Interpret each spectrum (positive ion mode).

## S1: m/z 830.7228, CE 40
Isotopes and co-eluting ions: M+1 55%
1. [67.0551] 902 (C5H7+)
2. [69.0708] 611 (C5H9+)
3. [71.0864] 188 (C5H11+)
4. [79.0550] 431 (C6H7+)
5. [81.0707] 1000 (C6H9+)
6. [83.0862] 367 (C6H11+)
7. [85.1020] 91 (C6H13+)
8. [91.0548] 223 (C7H7+)
9. [93.0706] 494 (C7H9+)
10. [95.0862] 819 (C7H11+)
11. [97.0656] 83 (C6H9O+)
12. [97.1019] 230 (C7H13+)
13. [105.0703] 81 (C8H9+)
14. [107.0861] 256 (C8H11+)
15. [109.1016] 248 (C8H13+)
16. [111.0814] 101 (C7H11O+)
17. [119.0862] 107 (C9H11+)
18. [121.1015] 400 (C9H13+)
19. [123.1175] 130 (C9H15+)
20. [135.1173] 288 (C10H15+)
21. [149.1330] 94 (C11H17+)
22. [311.2580] 161
23. [519.4407] 100
24. [521.4594] 314 (C33H61O4+)
25. [531.4404] 160
26. [533.4582] 261 (C34H61O4+)
27. [535.4709] 140
28. [545.4556] 153
29. [547.4724] 130
30. [549.4875] 102
31. [559.4717] 471
32. [561.4901] 216 (C36H65O4+)
33. [573.4871] 145
34. [575.5082] 206 (C37H67O4+)
35. [585.4892] 102
36. [587.5009] 94
Which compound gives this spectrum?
Level 3: TG 49:4 | C52H92O6 | [M+NH4]+. Only the total of carbons and double bonds is known. Eluted at 581 s.

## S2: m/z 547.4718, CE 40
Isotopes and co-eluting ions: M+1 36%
1. [53.0396] 26 (C4H5+)
2. [55.0551] 436 (C4H7+)
3. [57.0707] 165 (C4H9+)
4. [67.0551] 508 (C5H7+)
5. [69.0708] 508 (C5H9+)
6. [71.0499] 19
7. [71.0863] 56 (C5H11+)
8. [79.0550] 240 (C6H7+)
9. [81.0707] 495 (C6H9+)
10. [83.0863] 316 (C6H11+)
11. [85.0658] 19
12. [85.1020] 28 (C6H13+)
13. [91.0546] 50 (C7H7+)
14. [93.0706] 247 (C7H9+)
15. [95.0862] 406 (C7H11+)
16. [97.0656] 38 (C6H9O+)
17. [97.1019] 175 (C7H13+)
18. [99.0814] 17
19. [107.0861] 139 (C8H11+)
20. [109.1018] 175 (C8H13+)
21. [111.0809] 79 (C7H11O+)
22. [111.1174] 38 (C8H15+)
23. [121.1016] 244 (C9H13+)
24. [123.1170] 67 (C9H15+)
25. [125.0970] 18
26. [135.1171] 170 (C10H15+)
27. [137.1328] 51 (C10H17+)
28. [139.1122] 17
29. [149.1326] 56 (C11H17+)
30. [153.1279] 18
31. [163.1483] 19
32. [219.2112] 68 (C16H27+)
33. [237.2215] 125
34. [301.7903] 55
35. [311.2580] 97
36. [547.4734] 1000 (precursor)
Annotation?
Ion formula C35H63O4+; adduct and structure open. Class: Glycerolipids. Eluted at 583 s.

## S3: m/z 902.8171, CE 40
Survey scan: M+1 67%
1. [85.1020] 167 (C6H13+)
2. [102.1283] 1000
Which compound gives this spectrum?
Ion formula C57H108NO6+; adduct and structure open. Class: Glycerolipids. Eluted at 586 s.

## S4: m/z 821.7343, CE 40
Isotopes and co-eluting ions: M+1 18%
1. [57.0708] 358 (C4H9+)
2. [67.0551] 834 (C5H7+)
3. [68.0584] 202
4. [69.0708] 653 (C5H9+)
5. [70.0740] 178
6. [71.0864] 166 (C5H11+)
7. [79.0551] 296 (C6H7+)
8. [80.0583] 134
9. [81.0707] 811 (C6H9+)
10. [82.0740] 279
11. [83.0864] 426 (C6H11+)
12. [84.0896] 164
13. [93.0707] 356 (C7H9+)
14. [94.0740] 152
15. [95.0862] 604 (C7H11+)
16. [96.0896] 258
17. [97.1020] 195 (C7H13+)
18. [107.0862] 170 (C8H11+)
19. [109.1017] 181 (C8H13+)
20. [111.0811] 156 (C7H11O+)
21. [121.1016] 356 (C9H13+)
22. [122.1050] 190
23. [135.1173] 196 (C10H15+)
24. [136.1201] 131
25. [312.2628] 143
26. [521.4502] 186
27. [522.4562] 219 (C32H60NO4+)
28. [523.4652] 193
29. [524.4672] 141
30. [547.4716] 144 (C30H63N2O6+)
31. [548.4772] 522
32. [549.4794] 1000 (C34H63NO4+•)
33. [550.4831] 772
34. [576.5002] 158
35. [577.5089] 153 (C36H67NO4+•)
36. [578.5165] 115 (C36H68NO4+)
What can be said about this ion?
Ion formula C50H97N2O6+; adduct and structure open. This ion alone may not settle the call. Eluted at 586 s.

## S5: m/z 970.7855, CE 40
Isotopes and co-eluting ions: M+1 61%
1. [69.0707] 235 (C5H9+)
2. [71.0864] 150 (C5H11+)
3. [79.0551] 605 (C6H7+)
4. [81.0707] 658 (C6H9+)
5. [83.0863] 176 (C6H11+)
6. [91.0550] 1000 (C7H7+)
7. [93.0705] 561 (C7H9+)
8. [95.0500] 118 (C6H7O+)
9. [95.0862] 521 (C7H11+)
10. [105.0705] 520 (C8H9+)
11. [107.0860] 258 (C8H11+)
12. [109.1017] 207 (C8H13+)
13. [117.0703] 351 (C9H9+)
14. [119.0859] 315 (C9H11+)
15. [121.1015] 241 (C9H13+)
16. [129.0702] 181 (C10H9+)
17. [131.0858] 387 (C10H11+)
18. [133.1015] 201 (C10H13+)
19. [135.1173] 126 (C10H15+)
20. [143.0859] 143 (C11H11+)
21. [144.1750] 110
22. [145.1014] 249 (C11H13+)
23. [147.1171] 121 (C11H15+)
24. [157.1014] 96 (C12H13+)
25. [159.1169] 132 (C12H15+)
26. [161.1322] 98
27. [171.1170] 120 (C13H15+)
28. [173.1326] 93 (C13H17+)
29. [203.1793] 147
30. [301.7883] 94
31. [339.2910] 173 (C21H39O3+)
32. [623.5047] 229
33. [625.5201] 950
34. [647.5036] 97
35. [649.5198] 204
36. [697.5239] 104 (C47H69O4+)
What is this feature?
Ion formula C63H104NO6+; adduct and structure open. Class: Glycerolipids. Eluted at 588 s.

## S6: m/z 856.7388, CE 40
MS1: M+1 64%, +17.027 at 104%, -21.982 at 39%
1. [67.0551] 901 (C5H7+)
2. [69.0708] 556 (C5H9+)
3. [71.0865] 211 (C5H11+)
4. [79.0551] 642 (C6H7+)
5. [81.0707] 1000 (C6H9+)
6. [83.0864] 324 (C6H11+)
7. [91.0550] 427 (C7H7+)
8. [93.0706] 630 (C7H9+)
9. [95.0863] 710 (C7H11+)
10. [97.0656] 107 (C6H9O+)
11. [97.1020] 212 (C7H13+)
12. [105.0707] 154 (C8H9+)
13. [107.0862] 368 (C8H11+)
14. [109.1018] 291 (C8H13+)
15. [111.0816] 120 (C7H11O+)
16. [117.0706] 113 (C9H9+)
17. [119.0864] 170 (C9H11+)
18. [121.1014] 482 (C9H13+)
19. [123.1177] 100 (C9H15+)
20. [131.0859] 109 (C10H11+)
21. [133.1020] 90 (C10H13+)
22. [135.1171] 264 (C10H15+)
23. [137.1330] 89 (C10H17+)
24. [145.1015] 114 (C11H13+)
25. [149.1334] 90 (C11H17+)
26. [177.1642] 101 (C13H21+)
27. [191.1800] 86 (C14H23+)
28. [311.2585] 333
29. [521.4589] 88 (C33H61O4+)
30. [533.4589] 96 (C34H61O4+)
31. [535.4716] 134
32. [547.4741] 671 (C35H63O4+)
33. [559.4752] 193 (C36H63O4+)
34. [561.4876] 160
35. [585.4865] 352
36. [587.5033] 124
Annotation?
Best ion formula, uncertain: C54H98NO6+. Eluted at 589 s.

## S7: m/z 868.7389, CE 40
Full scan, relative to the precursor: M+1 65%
1. [67.0551] 473 (C5H7+)
2. [69.0708] 201 (C5H9+)
3. [71.0864] 378 (C5H11+)
4. [79.0550] 269 (C6H7+)
5. [81.0707] 459 (C6H9+)
6. [83.0863] 158 (C6H11+)
7. [85.1019] 188 (C6H13+)
8. [91.0550] 364 (C7H7+)
9. [93.0706] 238 (C7H9+)
10. [95.0862] 504 (C7H11+)
11. [97.1018] 68 (C7H13+)
12. [105.0704] 175 (C8H9+)
13. [107.0861] 102 (C8H11+)
14. [109.1017] 202 (C8H13+)
15. [117.0703] 130 (C9H9+)
16. [119.0861] 128 (C9H11+)
17. [121.1016] 119 (C9H13+)
18. [123.1170] 72 (C9H15+)
19. [129.0703] 91 (C10H9+)
20. [131.0859] 137 (C10H11+)
21. [133.1015] 80 (C10H13+)
22. [135.1170] 63 (C10H15+)
23. [143.0856] 66 (C11H11+)
24. [145.1016] 101 (C11H13+)
25. [159.1169] 66 (C12H15+)
26. [171.1169] 51
27. [211.2060] 70 (C14H27O+)
28. [285.2424] 74
29. [293.2262] 76
30. [311.2333] 88
31. [313.2771] 65
32. [521.4590] 127 (C33H61O4+)
33. [523.4732] 1000
34. [595.4733] 203
35. [597.4897] 56 (C39H65O4+)
36. [623.5043] 214
What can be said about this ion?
triacylglycerol; TG 52:6; C55H94O6; [M+NH4]+. Only the total of carbons and double bonds is known. Eluted at 589 s.

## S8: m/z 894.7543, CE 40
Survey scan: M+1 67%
1. [67.0551] 350 (C5H7+)
2. [69.0707] 229 (C5H9+)
3. [71.0864] 150 (C5H11+)
4. [79.0550] 204 (C6H7+)
5. [81.0707] 359 (C6H9+)
6. [83.0863] 150 (C6H11+)
7. [85.1019] 84 (C6H13+)
8. [91.0550] 240 (C7H7+)
9. [93.0706] 219 (C7H9+)
10. [95.0862] 340 (C7H11+)
11. [97.1018] 92 (C7H13+)
12. [105.0705] 113 (C8H9+)
13. [107.0861] 83 (C8H11+)
14. [109.1017] 121 (C8H13+)
15. [117.0704] 85 (C9H9+)
16. [119.0860] 94 (C9H11+)
17. [121.1015] 129 (C9H13+)
18. [123.1173] 55 (C9H15+)
19. [129.0703] 55 (C10H9+)
20. [131.0858] 110 (C10H11+)
21. [133.1013] 60 (C10H13+)
22. [135.1172] 73 (C10H15+)
23. [143.0857] 49 (C11H11+)
24. [145.1015] 64 (C11H13+)
25. [149.1329] 44 (C11H17+)
26. [159.1173] 44 (C12H15+)
27. [171.1170] 50 (C13H15+)
28. [293.2266] 72
29. [311.2380] 61 (C22H31O+)
30. [313.2759] 46 (C19H37O3+)
31. [547.4710] 41
32. [549.4887] 1000
33. [595.4733] 83
34. [621.4883] 138
35. [623.5043] 128
36. [649.5195] 62
What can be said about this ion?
Lipid: TG 54:7 (C57H96O6, [M+NH4]+). Eluted at 592 s.

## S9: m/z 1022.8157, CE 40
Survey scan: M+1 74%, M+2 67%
1. [79.0550] 685 (C6H7+)
2. [81.0707] 692 (C6H9+)
3. [83.0864] 175 (C6H11+)
4. [91.0550] 1000 (C7H7+)
5. [93.0706] 613 (C7H9+)
6. [95.0499] 111 (C6H7O+)
7. [95.0863] 517 (C7H11+)
8. [97.1019] 129 (C7H13+)
9. [105.0705] 472 (C8H9+)
10. [107.0862] 272 (C8H11+)
11. [109.1019] 205 (C8H13+)
12. [117.0704] 402 (C9H9+)
13. [119.0859] 329 (C9H11+)
14. [121.1016] 313 (C9H13+)
15. [128.0625] 132 (C10H8+•)
16. [129.0703] 289 (C10H9+)
17. [131.0857] 410 (C10H11+)
18. [133.1014] 213 (C10H13+)
19. [135.1172] 174 (C10H15+)
20. [141.0703] 105 (C11H9+)
21. [143.0857] 207 (C11H11+)
22. [145.1014] 225 (C11H13+)
23. [147.1169] 124 (C11H15+)
24. [157.1008] 199
25. [159.1177] 141 (C12H15+)
26. [161.1331] 102 (C12H17+)
27. [171.1170] 156 (C13H15+)
28. [173.1325] 108
29. [183.1171] 96 (C14H15+)
30. [185.1331] 96 (C14H17+)
31. [199.1487] 90 (C15H19+)
32. [301.7968] 258
33. [339.2914] 268 (C21H39O3+)
34. [649.5203] 562
35. [677.5519] 909
36. [723.5392] 205 (C49H71O4+)
Annotation?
Best ion formula, uncertain: C67H108NO6+. Eluted at 596 s.

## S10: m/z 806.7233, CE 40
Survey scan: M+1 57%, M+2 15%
1. [57.0344] 42 (C3H5O+)
2. [57.0708] 550 (C4H9+)
3. [67.0551] 628 (C5H7+)
4. [69.0708] 552 (C5H9+)
5. [71.0864] 316 (C5H11+)
6. [79.0551] 234 (C6H7+)
7. [81.0707] 681 (C6H9+)
8. [83.0863] 364 (C6H11+)
9. [85.1019] 175 (C6H13+)
10. [91.0550] 38
11. [93.0706] 291 (C7H9+)
12. [95.0862] 604 (C7H11+)
13. [97.0657] 39
14. [97.1019] 210 (C7H13+)
15. [107.0862] 142 (C8H11+)
16. [109.1018] 252 (C8H13+)
17. [111.0811] 135 (C7H11O+)
18. [111.1168] 53 (C8H15+)
19. [121.1017] 340 (C9H13+)
20. [123.1174] 128 (C9H15+)
21. [135.1171] 216 (C10H15+)
22. [137.1334] 37
23. [149.1330] 69 (C11H17+)
24. [237.2208] 93
25. [285.2426] 67
26. [311.2585] 56
27. [313.2742] 45
28. [507.4424] 153 (C32H59O4+)
29. [509.4586] 63 (C32H61O4+)
30. [521.4575] 482
31. [533.4577] 202
32. [535.4734] 1000
33. [547.4732] 188
34. [549.4886] 251
35. [561.4891] 346
36. [563.5033] 140
Annotation?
triacylglycerol; TG 47:2; C50H92O6; [M+NH4]+. Sum composition; the individual chains are not resolved. Eluted at 596 s.

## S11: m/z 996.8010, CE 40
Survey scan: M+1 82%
1. [69.0708] 276 (C5H9+)
2. [71.0863] 107 (C5H11+)
3. [79.0551] 664 (C6H7+)
4. [81.0708] 662 (C6H9+)
5. [83.0864] 177 (C6H11+)
6. [88.1129] 117
7. [91.0550] 1000 (C7H7+)
8. [93.0706] 603 (C7H9+)
9. [95.0498] 114 (C6H7O+)
10. [95.0863] 534 (C7H11+)
11. [97.1019] 104 (C7H13+)
12. [105.0705] 521 (C8H9+)
13. [107.0862] 245 (C8H11+)
14. [109.1019] 171 (C8H13+)
15. [117.0704] 372 (C9H9+)
16. [119.0858] 389 (C9H11+)
17. [121.1017] 227 (C9H13+)
18. [129.0702] 219 (C10H9+)
19. [131.0857] 384 (C10H11+)
20. [133.1012] 202 (C10H13+)
21. [135.1174] 141 (C10H15+)
22. [143.0856] 155 (C11H11+)
23. [144.1752] 140
24. [145.1015] 256 (C11H13+)
25. [155.0860] 98 (C12H11+)
26. [157.1016] 125 (C12H13+)
27. [159.1174] 136 (C12H15+)
28. [171.1170] 111 (C13H15+)
29. [173.1331] 101 (C13H17+)
30. [185.1332] 117 (C14H17+)
31. [301.8051] 104
32. [339.2912] 130 (C21H39O3+)
33. [623.5058] 171 (C41H67O4+)
34. [649.5208] 712
35. [651.5362] 907
36. [697.5176] 143
Which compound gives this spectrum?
Ion formula C65H106NO6+; adduct and structure open. Class: Glycerolipids. Eluted at 597 s.

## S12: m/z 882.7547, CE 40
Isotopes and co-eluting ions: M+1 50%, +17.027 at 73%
1. [67.0551] 1000 (C5H7+)
2. [69.0708] 564 (C5H9+)
3. [71.0864] 344 (C5H11+)
4. [74.0974] 100
5. [79.0551] 500 (C6H7+)
6. [81.0707] 949 (C6H9+)
7. [83.0863] 352 (C6H11+)
8. [85.1021] 130 (C6H13+)
9. [91.0550] 540 (C7H7+)
10. [93.0706] 554 (C7H9+)
11. [95.0503] 107 (C6H7O+)
12. [95.0862] 836 (C7H11+)
13. [97.0659] 105 (C6H9O+)
14. [97.1019] 272 (C7H13+)
15. [105.0704] 289 (C8H9+)
16. [107.0859] 232 (C8H11+)
17. [109.1019] 399 (C8H13+)
18. [117.0705] 156 (C9H9+)
19. [119.0861] 247 (C9H11+)
20. [121.1015] 380 (C9H13+)
21. [123.1173] 152 (C9H15+)
22. [129.0707] 98 (C10H9+)
23. [131.0862] 177 (C10H11+)
24. [133.1017] 162 (C10H13+)
25. [135.1168] 217 (C10H15+)
26. [145.1019] 108 (C11H13+)
27. [311.2621] 177 (C22H33N+•)
28. [535.4720] 292
29. [537.4899] 539 (C34H65O4+)
30. [547.4760] 274 (C35H63O4+)
31. [549.4872] 166
32. [561.4887] 169
33. [573.4896] 156 (C37H65O4+)
34. [585.4874] 95
35. [609.4877] 114
36. [611.5033] 281
Which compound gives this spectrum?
Ion formula C56H100NO6+; adduct and structure open. Class: Glycerolipids. Eluted at 598 s.

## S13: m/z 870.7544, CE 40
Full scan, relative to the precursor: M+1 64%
1. [67.0551] 990 (C5H7+)
2. [69.0707] 707 (C5H9+)
3. [71.0864] 163 (C5H11+)
4. [79.0551] 570 (C6H7+)
5. [81.0707] 1000 (C6H9+)
6. [83.0863] 421 (C6H11+)
7. [91.0550] 341 (C7H7+)
8. [93.0706] 697 (C7H9+)
9. [95.0862] 817 (C7H11+)
10. [97.0655] 99 (C6H9O+)
11. [97.1018] 254 (C7H13+)
12. [105.0705] 180 (C8H9+)
13. [107.0861] 361 (C8H11+)
14. [109.1018] 296 (C8H13+)
15. [111.0811] 104 (C7H11O+)
16. [119.0859] 146 (C9H11+)
17. [121.1016] 520 (C9H13+)
18. [123.1172] 135 (C9H15+)
19. [131.0859] 110 (C10H11+)
20. [133.1015] 122 (C10H13+)
21. [135.1172] 312 (C10H15+)
22. [149.1326] 95 (C11H17+)
23. [177.1644] 103 (C13H21+)
24. [243.2119] 96 (C18H27+)
25. [261.2219] 81 (C18H29O+)
26. [271.2412] 82
27. [289.2535] 88 (C20H33O+)
28. [311.2581] 274
29. [339.2908] 117 (C21H39O3+)
30. [521.4579] 95
31. [547.4732] 547
32. [571.4742] 206 (C37H63O4+)
33. [573.4888] 497
34. [575.5042] 482
35. [599.5041] 562
36. [601.5205] 89
Annotation?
Level 3: TG 52:5 | C55H96O6 | [M+NH4]+. Only the total of carbons and double bonds is known. Eluted at 598 s.

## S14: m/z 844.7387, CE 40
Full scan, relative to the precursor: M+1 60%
1. [67.0551] 958 (C5H7+)
2. [69.0708] 621 (C5H9+)
3. [71.0864] 282 (C5H11+)
4. [79.0550] 560 (C6H7+)
5. [81.0707] 1000 (C6H9+)
6. [83.0863] 462 (C6H11+)
7. [85.1020] 136 (C6H13+)
8. [91.0550] 260 (C7H7+)
9. [93.0706] 647 (C7H9+)
10. [95.0863] 851 (C7H11+)
11. [97.0654] 114 (C6H9O+)
12. [97.1019] 266 (C7H13+)
13. [105.0705] 146 (C8H9+)
14. [107.0861] 347 (C8H11+)
15. [109.1017] 344 (C8H13+)
16. [111.0811] 142 (C7H11O+)
17. [119.0860] 120 (C9H11+)
18. [121.1017] 506 (C9H13+)
19. [123.1173] 170 (C9H15+)
20. [133.1016] 105 (C10H13+)
21. [135.1172] 358 (C10H15+)
22. [149.1329] 111 (C11H17+)
23. [237.2214] 157
24. [245.2264] 101
25. [285.2424] 118
26. [301.7850] 101
27. [311.2585] 392
28. [313.2733] 149
29. [339.2895] 97
30. [521.4578] 514
31. [545.4588] 271 (C35H61O4+)
32. [547.4741] 624 (C35H63O4+)
33. [549.4897] 485 (C35H65O4+)
34. [571.4751] 135 (C37H63O4+)
35. [573.4890] 767
36. [575.5044] 580
Which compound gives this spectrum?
Level 3: TG 50:4 | C53H94O6 | [M+NH4]+. Sum composition; the individual chains are not resolved. Eluted at 599 s.

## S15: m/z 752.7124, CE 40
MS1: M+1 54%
1. [55.0551] 215 (C4H7+)
2. [57.0344] 125 (C3H5O+)
3. [57.0708] 427 (C4H9+)
4. [67.0551] 192 (C5H7+)
5. [69.0708] 298 (C5H9+)
6. [71.0863] 219 (C5H11+)
7. [79.0553] 82 (C6H7+)
8. [81.0706] 254 (C6H9+)
9. [83.0864] 221 (C6H11+)
10. [85.1020] 120 (C6H13+)
11. [88.1128] 1000
12. [89.1103] 32
13. [89.1161] 196
14. [93.0710] 84 (C7H9+)
15. [95.0863] 268 (C7H11+)
16. [97.0657] 36
17. [97.1017] 115 (C7H13+)
18. [107.0863] 45 (C8H11+)
19. [109.1015] 123 (C8H13+)
20. [111.1176] 33
21. [121.1021] 56 (C9H13+)
22. [135.1172] 45 (C10H15+)
23. [311.2592] 33
24. [339.2898] 850
25. [453.4307] 747
26. [453.5027] 38
27. [481.4602] 31
28. [717.6755] 247
Which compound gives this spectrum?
Ion formula C47H94NO5+; adduct and structure open. Class: Glycerolipids. Eluted at 600 s.

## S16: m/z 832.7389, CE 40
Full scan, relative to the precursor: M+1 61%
1. [67.0551] 779 (C5H7+)
2. [69.0707] 576 (C5H9+)
3. [71.0863] 151 (C5H11+)
4. [79.0551] 335 (C6H7+)
5. [81.0707] 817 (C6H9+)
6. [83.0863] 417 (C6H11+)
7. [85.1020] 77 (C6H13+)
8. [91.0549] 78 (C7H7+)
9. [93.0706] 373 (C7H9+)
10. [95.0862] 674 (C7H11+)
11. [97.0656] 78 (C6H9O+)
12. [97.1018] 216 (C7H13+)
13. [107.0861] 184 (C8H11+)
14. [109.1017] 255 (C8H13+)
15. [111.0808] 161 (C7H11O+)
16. [121.1016] 413 (C9H13+)
17. [123.1171] 106 (C9H15+)
18. [135.1171] 228 (C10H15+)
19. [137.1327] 62 (C10H17+)
20. [149.1327] 87 (C11H17+)
21. [237.2217] 105
22. [311.2580] 161
23. [325.2736] 84
24. [339.2911] 59 (C21H39O3+)
25. [521.4582] 102 (C33H61O4+)
26. [533.4572] 264
27. [535.4723] 196
28. [547.4735] 475
29. [549.4853] 80
30. [559.4734] 73
31. [561.4886] 1000
32. [563.5054] 60 (C36H67O4+)
33. [573.4866] 61
34. [575.5028] 234
35. [587.5041] 98
36. [589.5214] 91 (C38H69O4+)
Identity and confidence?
Level 3: TG 49:3 | C52H94O6 | [M+NH4]+. Eluted at 601 s.

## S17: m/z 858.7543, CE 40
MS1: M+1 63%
1. [67.0551] 862 (C5H7+)
2. [69.0708] 606 (C5H9+)
3. [71.0863] 120 (C5H11+)
4. [79.0550] 369 (C6H7+)
5. [81.0707] 1000 (C6H9+)
6. [83.0863] 400 (C6H11+)
7. [91.0550] 143 (C7H7+)
8. [93.0706] 416 (C7H9+)
9. [95.0863] 824 (C7H11+)
10. [97.0657] 58 (C6H9O+)
11. [97.1019] 186 (C7H13+)
12. [105.0703] 92 (C8H9+)
13. [107.0861] 265 (C8H11+)
14. [109.1017] 313 (C8H13+)
15. [111.0811] 108 (C7H11O+)
16. [111.1175] 63 (C8H15+)
17. [119.0860] 67 (C9H11+)
18. [121.1016] 343 (C9H13+)
19. [123.1173] 114 (C9H15+)
20. [133.1019] 63 (C10H13+)
21. [135.1172] 259 (C10H15+)
22. [137.1328] 62 (C10H17+)
23. [149.1331] 99 (C11H17+)
24. [237.2207] 84
25. [301.8107] 69
26. [311.2582] 116
27. [325.2738] 64
28. [547.4730] 236
29. [549.4883] 109
30. [559.4722] 236
31. [561.4888] 529
32. [573.4885] 412
33. [575.5032] 156
34. [587.5046] 676
35. [589.5233] 59 (C38H69O4+)
36. [601.5200] 89
Which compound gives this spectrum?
[M+NH4]+ of TG 51:4, C54H96O6 (rule-based lipid annotation). Only the total of carbons and double bonds is known. Eluted at 601 s.

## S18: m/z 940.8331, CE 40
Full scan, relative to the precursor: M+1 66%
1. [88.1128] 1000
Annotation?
Ion formula C60H110NO6+; adduct and structure open. Class: Glycerolipids. Eluted at 602 s.

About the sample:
Source: Homo sapiens
MS platform: Thermo Q Exactive HF hybrid Orbitrap
Time: 4 days
Strain: A549
Treatment: mock infection (DMEM only)
Material: A549 cells
Data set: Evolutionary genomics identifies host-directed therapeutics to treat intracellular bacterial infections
